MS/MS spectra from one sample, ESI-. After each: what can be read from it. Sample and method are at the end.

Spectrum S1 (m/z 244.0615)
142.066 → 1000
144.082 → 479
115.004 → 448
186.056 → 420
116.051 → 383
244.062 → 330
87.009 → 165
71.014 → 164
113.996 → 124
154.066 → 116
Ion formula C13H10NO4-; adduct and structure open. Energy setting: 27.5.
Assigned peaks: 71.014: C3H3O2-; 87.009: C3H3O3-; 113.996: C4H2O4-•; 115.004: C4H3O4-; 116.051: C8H6N-; 142.066: C10H8N-; 144.082: C10H10N-; 154.066: C11H8N-; 186.056: C11H8NO2-; 244.062: precursor

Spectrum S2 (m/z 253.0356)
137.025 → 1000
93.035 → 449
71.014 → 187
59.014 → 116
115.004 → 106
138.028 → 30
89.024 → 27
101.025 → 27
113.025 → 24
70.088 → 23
Ion C11H9O7-, likely [M-H]- of C11H10O7; structure open. Class: Benzene and substituted derivatives. Energy setting: 27.5.
Ranked candidates for C11H10O7 [M-H]-: 2-(4-hydroxybenzoyl)oxybutanedioic acid, O=C(O)CC(OC(=O)c1ccc(O)cc1)C(=O)O (10%); 2-(2-hydroxybenzoyl)oxybutanedioic acid, O=C(O)CC(OC(=O)c1ccccc1O)C(=O)O (in silico) (5%); something else (85%)
Assigned peaks: 59.014: C2H3O2-; 71.014: C3H3O2-; 93.035: C6H5O-; 115.004: C4H3O4-; 137.025: C7H5O3-

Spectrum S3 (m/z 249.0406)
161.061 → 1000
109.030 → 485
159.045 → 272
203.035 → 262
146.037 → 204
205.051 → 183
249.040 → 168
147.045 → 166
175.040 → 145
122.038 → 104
Ion formula C12H9O6-; adduct and structure open. Energy setting: 27.5.
Assigned peaks: 109.030: C6H5O2-; 122.038: C7H6O2-•; 146.037: C9H6O2-•; 147.045: C9H7O2-; 159.045: C10H7O2-; 161.061: C10H9O2-; 175.040: C10H7O3-; 203.035: C11H7O4-; 205.051: C11H9O4-; 249.040: precursor

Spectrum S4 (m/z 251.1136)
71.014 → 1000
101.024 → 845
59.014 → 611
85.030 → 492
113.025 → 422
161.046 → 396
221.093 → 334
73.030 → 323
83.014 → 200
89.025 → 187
Ion formula C10H19O7-; adduct and structure open. Energy setting: 27.5.
Assigned peaks: 59.014: C2H3O2-; 71.014: C3H3O2-; 73.030: C3H5O2-; 83.014: C4H3O2-; 85.030: C4H5O2-; 89.025: C3H5O3-; 101.024: C4H5O3-; 113.025: C5H5O3-; 161.046: C6H9O5-

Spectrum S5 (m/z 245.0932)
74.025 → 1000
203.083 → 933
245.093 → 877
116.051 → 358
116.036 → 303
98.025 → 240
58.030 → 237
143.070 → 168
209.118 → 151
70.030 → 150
[M-H]- of N-Acetyltryptophan (C13H14N2O3); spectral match. CC(=O)NC(Cc1c[nH]c2ccccc12)C(=O)O. Energy setting: 27.5.
Assigned peaks: 58.030: C2H4NO-; 70.030: C3H4NO-; 74.025: C2H4NO2- glycinate; 98.025: C4H4NO2-; 116.036: C4H6NO3-; 116.051: C8H6N-; 203.083: C11H11N2O2-; 245.093: precursor

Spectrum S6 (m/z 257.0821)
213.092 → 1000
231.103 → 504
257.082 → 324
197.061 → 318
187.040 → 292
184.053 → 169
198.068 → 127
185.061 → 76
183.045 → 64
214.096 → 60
Ion formula C15H13O4-; adduct and structure open. Energy setting: 27.5.
Assigned peaks: 183.045: C12H7O2-; 184.053: C12H8O2-•; 185.061: C12H9O2-; 187.040: C11H7O3-; 197.061: C13H9O2-; 198.068: C13H10O2-•; 213.092: C14H13O2-; 257.082: precursor

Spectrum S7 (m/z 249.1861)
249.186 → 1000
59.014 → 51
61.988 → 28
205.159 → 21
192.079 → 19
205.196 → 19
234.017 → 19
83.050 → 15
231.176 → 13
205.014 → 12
Ion formula C16H25O2-; adduct and structure open. Class: Fatty Acyls. Energy setting: 27.5.
Assigned peaks: 59.014: C2H3O2-; 83.050: C5H7O-; 205.159: C14H21O-; 205.196: C15H25-; 231.176: C16H23O-; 249.186: precursor

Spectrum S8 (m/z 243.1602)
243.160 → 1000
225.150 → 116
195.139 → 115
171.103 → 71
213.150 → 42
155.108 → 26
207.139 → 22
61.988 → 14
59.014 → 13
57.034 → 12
Ion formula C13H23O4-; adduct and structure open. Energy setting: 27.5.
Assigned peaks: 57.034: C3H5O-; 59.014: C2H3O2-; 155.108: C9H15O2-; 171.103: C9H15O3-; 195.139: C12H19O2-; 207.139: C13H19O2-; 213.150: C12H21O3-; 225.150: C13H21O3-; 243.160: precursor

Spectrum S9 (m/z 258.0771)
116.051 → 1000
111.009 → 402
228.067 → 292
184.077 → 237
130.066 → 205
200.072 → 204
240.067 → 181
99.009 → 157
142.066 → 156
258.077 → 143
Ion formula C14H12NO4-; adduct and structure open. Class: Indoles and derivatives. Energy setting: 27.5.
Assigned peaks: 99.009: C4H3O3-; 111.009: C5H3O3-; 116.051: C8H6N-; 130.066: C9H8N-; 142.066: C10H8N-; 184.077: C12H10NO-; 200.072: C12H10NO2-; 228.067: C13H10NO3-; 240.067: C14H10NO3-; 258.077: precursor

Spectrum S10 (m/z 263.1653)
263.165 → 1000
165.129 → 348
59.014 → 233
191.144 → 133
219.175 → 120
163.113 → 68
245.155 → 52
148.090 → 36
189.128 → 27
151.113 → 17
Ion C16H23O3-, likely [M-H]- of C16H24O3; structure open. Energy setting: 27.5.
Ranked candidates for C16H24O3 [M-H]-: dinor-OPDA, CCC=CCC1C(=O)C=CC1CCCCCC(=O)O (32%); 7-(2-butyl-5-oxocyclopent-3-en-1-ylidene)heptanoic acid, CCCCC1C=CC(=O)C1=CCCCCCC(=O)O (17%); something else (51%)
Assigned peaks: 59.014: C2H3O2-; 148.090: C10H12O-•; 151.113: C10H15O-; 163.113: C11H15O-; 165.129: C11H17O-; 191.144: C13H19O-; 219.175: C15H23O-; 245.155: C16H21O2-; 263.165: precursor

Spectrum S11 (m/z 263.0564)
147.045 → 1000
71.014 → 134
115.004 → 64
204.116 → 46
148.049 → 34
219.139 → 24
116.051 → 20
Ion C13H11O6-, likely [M-H]- of C13H12O6; structure open. Energy setting: 27.5.
Ranked candidates for C13H12O6 [M-H]-: 2-[(E)-3-phenylprop-2-enoyl]oxybutanedioic acid, O=C(O)CC(OC(=O)C=Cc1ccccc1)C(=O)O (in silico) (19%); something else (81%)
Assigned peaks: 71.014: C3H3O2-; 115.004: C4H3O4-; 147.045: C9H7O2-

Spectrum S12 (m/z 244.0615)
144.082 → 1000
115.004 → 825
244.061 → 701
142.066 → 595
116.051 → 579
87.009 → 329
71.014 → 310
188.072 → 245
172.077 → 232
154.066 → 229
Ion formula C13H10NO4-; adduct and structure open. Energy setting: 27.5.
Assigned peaks: 71.014: C3H3O2-; 87.009: C3H3O3-; 115.004: C4H3O4-; 116.051: C8H6N-; 142.066: C10H8N-; 144.082: C10H10N-; 154.066: C11H8N-; 172.077: C11H10NO-; 188.072: C11H10NO2-; 244.061: precursor

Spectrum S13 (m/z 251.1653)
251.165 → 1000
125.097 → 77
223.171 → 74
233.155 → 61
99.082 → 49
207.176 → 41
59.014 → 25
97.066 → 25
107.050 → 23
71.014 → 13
Ion formula C15H23O3-; adduct and structure open. Energy setting: 27.5.
Assigned peaks: 59.014: C2H3O2-; 71.014: C3H3O2-; 97.066: C6H9O-; 99.082: C6H11O-; 107.050: C7H7O-; 125.097: C8H13O-; 207.176: C14H23O-; 223.171: C14H23O2-; 233.155: C15H21O2-; 251.165: precursor

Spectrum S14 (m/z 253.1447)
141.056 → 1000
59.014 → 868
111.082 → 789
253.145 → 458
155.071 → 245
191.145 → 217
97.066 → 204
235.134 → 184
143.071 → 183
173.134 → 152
Ion formula C14H21O4-; adduct and structure open. Energy setting: 27.5.
Assigned peaks: 59.014: C2H3O2-; 97.066: C6H9O-; 111.082: C7H11O-; 141.056: C7H9O3-; 143.071: C7H11O3-; 155.071: C8H11O3-; 173.134: C13H17-; 191.145: C13H19O-; 235.134: C14H19O3-; 253.145: precursor

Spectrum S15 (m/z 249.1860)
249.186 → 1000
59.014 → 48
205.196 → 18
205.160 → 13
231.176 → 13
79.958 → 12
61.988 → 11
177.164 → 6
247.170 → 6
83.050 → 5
Ion formula C16H25O2-; adduct and structure open. Class: Fatty Acyls. Energy setting: 27.5.
Assigned peaks: 59.014: C2H3O2-; 83.050: C5H7O-; 177.164: C13H21-; 205.160: C14H21O-; 205.196: C15H25-; 231.176: C16H23O-; 249.186: precursor

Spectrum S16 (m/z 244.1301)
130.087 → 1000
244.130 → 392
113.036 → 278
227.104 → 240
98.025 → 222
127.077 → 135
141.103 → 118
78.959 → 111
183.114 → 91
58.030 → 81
Ion formula C10H18N3O4-; adduct and structure open. Energy setting: 27.5.
Assigned peaks: 58.030: C2H4NO-; 98.025: C4H4NO2-; 113.036: C4H5N2O2-; 127.077: C7H11O2-; 130.087: C6H12NO2-; 141.103: C7H13N2O-; 183.114: C9H15N2O2-; 227.104: C10H15N2O4-; 244.130: precursor

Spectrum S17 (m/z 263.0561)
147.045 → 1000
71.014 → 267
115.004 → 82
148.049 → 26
Ion C13H11O6-, likely [M-H]- of C13H12O6; structure open. Class: Cinnamic acids and derivatives. Energy setting: 27.5.
Ranked candidates for C13H12O6 [M-H]-: 2-[(E)-3-phenylprop-2-enoyl]oxybutanedioic acid, O=C(O)CC(OC(=O)C=Cc1ccccc1)C(=O)O (in silico) (19%); something else (81%)
Assigned peaks: 71.014: C3H3O2-; 115.004: C4H3O4-; 147.045: C9H7O2-

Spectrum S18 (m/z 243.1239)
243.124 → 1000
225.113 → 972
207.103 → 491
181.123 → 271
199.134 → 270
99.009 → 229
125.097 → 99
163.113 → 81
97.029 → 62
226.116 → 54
Neutral formula C12H20O5 ([M-H]-); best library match 4-Oxododecanedioic acid, SMILES O=C(O)CCCCCCCC(=O)CCC(=O)O. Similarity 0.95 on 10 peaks. Energy setting: 27.5.
Assigned peaks: 97.029: C5H5O2-; 99.009: C4H3O3-; 125.097: C8H13O-; 163.113: C11H15O-; 181.123: C11H17O2-; 199.134: C11H19O3-; 207.103: C12H15O3-; 225.113: C12H17O4-; 243.124: precursor

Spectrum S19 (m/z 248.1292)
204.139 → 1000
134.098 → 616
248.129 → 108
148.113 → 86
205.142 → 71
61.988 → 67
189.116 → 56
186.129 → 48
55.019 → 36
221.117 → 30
Ion C14H18NO3-, likely [M-H]- of C14H19NO3; structure open. Energy setting: 27.5.
Assigned peaks: 134.098: C9H12N-; 148.113: C10H14N-; 186.129: C13H16N-; 204.139: C13H18NO-; 248.129: precursor

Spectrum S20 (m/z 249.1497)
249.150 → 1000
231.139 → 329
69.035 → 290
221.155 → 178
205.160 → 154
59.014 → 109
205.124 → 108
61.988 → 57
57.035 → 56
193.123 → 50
Ion formula C15H21O3-; adduct and structure open. Class: Fatty Acyls. Energy setting: 27.5.
Assigned peaks: 57.035: C3H5O-; 59.014: C2H3O2-; 69.035: C4H5O-; 193.123: C12H17O2-; 205.124: C13H17O2-; 205.160: C14H21O-; 221.155: C14H21O2-; 231.139: C15H19O2-; 249.150: precursor

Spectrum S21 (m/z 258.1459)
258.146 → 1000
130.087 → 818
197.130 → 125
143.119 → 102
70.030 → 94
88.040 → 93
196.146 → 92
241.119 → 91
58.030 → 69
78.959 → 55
Ion C11H20N3O4-, likely [M-H]- of C11H21N3O4; structure open. Energy setting: 27.5.
Assigned peaks: 58.030: C2H4NO-; 70.030: C3H4NO-; 88.040: C3H6NO2-; 130.087: C6H12NO2-; 143.119: C7H15N2O-; 196.146: C10H18N3O-; 197.130: C10H17N2O2-; 241.119: C11H17N2O4-; 258.146: precursor

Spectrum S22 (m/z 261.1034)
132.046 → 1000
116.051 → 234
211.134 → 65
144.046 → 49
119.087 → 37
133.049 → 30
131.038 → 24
Ion C17H13N2O-, likely [M-H]- of C17H14N2O; structure open. Energy setting: 27.5.
Ranked candidates for C17H14N2O [M-H]-: OC1=Nc2ccccc2C1Cc1c[nH]c2ccccc12 (in silico) (16%); 3-(1H-indol-6-ylmethyl)-1,3-dihydroindol-2-one, O=C1Nc2ccccc2C1Cc1ccc2cc[nH]c2c1 (10%); something else (74%)
Assigned peaks: 116.051: C8H6N-; 132.046: C8H6NO-; 144.046: C9H6NO-

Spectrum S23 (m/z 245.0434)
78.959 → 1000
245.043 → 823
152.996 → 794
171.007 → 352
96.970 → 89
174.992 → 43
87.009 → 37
Ion formula C6H14O8P-; adduct and structure open. Energy setting: 27.5.
Assigned peaks: 78.959: O3P-; 96.970: H2O4P-; 152.996: C3H6O5P-; 171.007: C3H8O6P-; 245.043: precursor

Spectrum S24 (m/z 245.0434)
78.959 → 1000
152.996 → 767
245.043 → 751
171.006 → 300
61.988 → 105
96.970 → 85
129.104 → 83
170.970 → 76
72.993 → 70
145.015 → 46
Ion formula C6H14O8P-; adduct and structure open. Energy setting: 27.5.
Assigned peaks: 72.993: C2HO3-; 78.959: O3P-; 96.970: H2O4P-; 145.015: C5H5O5-; 152.996: C3H6O5P-; 170.970: C2H4O7P-; 171.006: C3H8O6P-; 245.043: precursor

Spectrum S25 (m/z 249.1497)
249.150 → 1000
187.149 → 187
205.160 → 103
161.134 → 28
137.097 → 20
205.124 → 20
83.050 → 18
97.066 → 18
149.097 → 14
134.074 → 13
Ion C15H21O3-, likely [M-H]- of C15H22O3; structure open. Energy setting: 27.5.
Ranked candidates for C15H22O3 [M-H]-: CC1CCC2C(C(=O)O)=CC3(O)CC(C)(C)CC123 (8%); 4'-hydroxy-y-ionylideneacetic acid, C=C1CC(O)CC(C)(C)C1C=CC(C)=CC(=O)O (4%); something else (88%)
Assigned peaks: 83.050: C5H7O-; 97.066: C6H9O-; 137.097: C9H13O-; 149.097: C10H13O-; 161.134: C12H17-; 187.149: C14H19-; 205.124: C13H17O2-; 205.160: C14H21O-; 249.150: precursor

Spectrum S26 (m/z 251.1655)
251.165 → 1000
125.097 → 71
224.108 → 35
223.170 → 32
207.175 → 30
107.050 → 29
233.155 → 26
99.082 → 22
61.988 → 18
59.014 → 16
Ion formula C15H23O3-; adduct and structure open. Energy setting: 27.5.
Assigned peaks: 59.014: C2H3O2-; 99.082: C6H11O-; 107.050: C7H7O-; 125.097: C8H13O-; 207.175: C14H23O-; 223.170: C14H23O2-; 233.155: C15H21O2-; 251.165: precursor

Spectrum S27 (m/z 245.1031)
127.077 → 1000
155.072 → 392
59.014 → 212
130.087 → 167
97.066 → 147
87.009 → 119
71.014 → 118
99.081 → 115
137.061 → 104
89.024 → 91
Ion C11H17O6-, likely [M-H]- of C11H18O6; structure open. Energy setting: 27.5.
Assigned peaks: 59.014: C2H3O2-; 71.014: C3H3O2-; 87.009: C3H3O3-; 89.024: C3H5O3-; 97.066: C6H9O-; 99.081: C6H11O-; 127.077: C7H11O2-; 137.061: C8H9O2-; 155.072: C8H11O3-

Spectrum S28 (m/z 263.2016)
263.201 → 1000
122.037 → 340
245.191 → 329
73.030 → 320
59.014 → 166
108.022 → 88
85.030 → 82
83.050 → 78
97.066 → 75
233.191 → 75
Ion C17H27O2-, likely [M-H]- of C17H28O2; structure open. Energy setting: 27.5.
Assigned peaks: 59.014: C2H3O2-; 73.030: C3H5O2-; 83.050: C5H7O-; 85.030: C4H5O2-; 97.066: C6H9O-; 108.022: C6H4O2-•; 122.037: C7H6O2-•; 233.191: C16H25O-; 245.191: C17H25O-; 263.201: precursor

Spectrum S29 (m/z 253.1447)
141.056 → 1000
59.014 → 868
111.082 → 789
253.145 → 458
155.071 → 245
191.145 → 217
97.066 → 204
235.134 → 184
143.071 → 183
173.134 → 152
Ion formula C14H21O4-; adduct and structure open. Energy setting: 27.5.
Assigned peaks: 59.014: C2H3O2-; 97.066: C6H9O-; 111.082: C7H11O-; 141.056: C7H9O3-; 143.071: C7H11O3-; 155.071: C8H11O3-; 173.134: C13H17-; 191.145: C13H19O-; 235.134: C14H19O3-; 253.145: precursor

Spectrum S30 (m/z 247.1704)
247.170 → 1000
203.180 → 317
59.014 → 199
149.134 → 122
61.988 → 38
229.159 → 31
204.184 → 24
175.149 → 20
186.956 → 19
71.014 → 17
Ion formula C16H23O2-; adduct and structure open. Energy setting: 27.5.
Assigned peaks: 59.014: C2H3O2-; 71.014: C3H3O2-; 149.134: C11H17-; 175.149: C13H19-; 203.180: C15H23-; 247.170: precursor

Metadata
Source given for the study: Raphanus sativus
Instrument: Q Exactive
Data set: Reference metabolome of Raphanus sativus, several tissues, redundant spectra removed
